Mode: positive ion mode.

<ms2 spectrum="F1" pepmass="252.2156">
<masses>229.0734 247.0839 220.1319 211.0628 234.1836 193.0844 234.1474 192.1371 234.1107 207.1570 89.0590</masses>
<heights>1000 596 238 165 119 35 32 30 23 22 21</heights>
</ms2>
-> No annotation. RT 5.1 min.

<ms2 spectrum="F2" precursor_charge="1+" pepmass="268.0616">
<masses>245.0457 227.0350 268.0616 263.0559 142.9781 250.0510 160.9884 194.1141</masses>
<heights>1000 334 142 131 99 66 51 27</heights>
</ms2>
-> Unassigned. RT 5.1 min.

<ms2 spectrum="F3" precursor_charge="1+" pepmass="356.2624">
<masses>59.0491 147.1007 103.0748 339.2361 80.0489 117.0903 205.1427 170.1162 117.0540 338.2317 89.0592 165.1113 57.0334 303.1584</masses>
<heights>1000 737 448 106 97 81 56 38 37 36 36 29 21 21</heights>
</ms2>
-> Likely formula C16H34O7 ([M+NH4]+, ion C16H38NO7+). Class: Organooxygen compounds. Estimated probability 0.98. RT 5.1 min.
Peak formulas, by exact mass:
m/z 59.0491 C3H7O+
m/z 103.0748 C5H11O2+
m/z 117.0903 C6H13O2+
m/z 147.1007 C7H15O3+
m/z 339.2361 C16H35O7+ (NH3 lost)

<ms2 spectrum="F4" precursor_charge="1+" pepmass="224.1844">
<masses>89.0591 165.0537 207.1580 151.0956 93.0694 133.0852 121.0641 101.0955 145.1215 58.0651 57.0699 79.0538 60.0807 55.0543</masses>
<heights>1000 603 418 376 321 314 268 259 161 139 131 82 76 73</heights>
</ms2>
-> Best structure, with high confidence: Triethylene glycol monobutyl ether, CCCCOCCOCCOCCO (C10H22O4, [M+NH4]+). Estimated probability 0.95. RT 5.1 min.
Candidates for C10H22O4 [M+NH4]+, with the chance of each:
Triethylene glycol monobutyl ether, CCCCOCCOCCOCCO, p=0.95
not listed, p=0.05
Peak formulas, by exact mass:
m/z 55.0543 C4H7+ (C6H19NO4 lost)
m/z 57.0699 C4H9+ (piece *CCCC)
m/z 79.0538 C6H7+ (C4H19NO4 lost)
m/z 89.0591 C4H9O2+ (piece *CCOCCO)
m/z 93.0694 C7H9+ (C3H17NO4 lost)
m/z 101.0955 C6H13O+ (piece *CCOCCCC)
m/z 145.1215 C8H17O2+ (piece *CCOCCOCCCC)
m/z 151.0956 C6H15O4+ (piece *OCCOCCOCCO)
m/z 207.1580 C10H23O4+ (NH3 lost)

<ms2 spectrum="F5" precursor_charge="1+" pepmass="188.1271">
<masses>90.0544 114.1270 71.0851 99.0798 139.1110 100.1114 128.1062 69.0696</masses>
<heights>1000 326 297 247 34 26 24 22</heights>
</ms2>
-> Likely formula C9H17NO3 ([M+H]+, ion C9H18NO3+). Class: Carboxylic acids and derivatives. Estimated probability 0.98. RT 5.2 min.
Peak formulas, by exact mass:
m/z 71.0851 C5H11+ (C4H7NO3 lost)
m/z 90.0544 C3H8NO2+ (C6H10O lost)
m/z 99.0798 C6H11O+ (C3H7NO2 lost)
m/z 114.1270 C7H16N+ (C2H2O3 lost)

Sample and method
Listed for the study as a whole: environmental samples, Synechococcus
Acquired on: Q Exactive Plus
Preparation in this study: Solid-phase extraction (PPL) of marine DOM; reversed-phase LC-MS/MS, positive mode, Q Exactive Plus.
Method: positive mode MS2, Q Exactive Plus
Material: algal extract
Data set: DOM Inter-Laboratory-LCMS-2021-Lab030
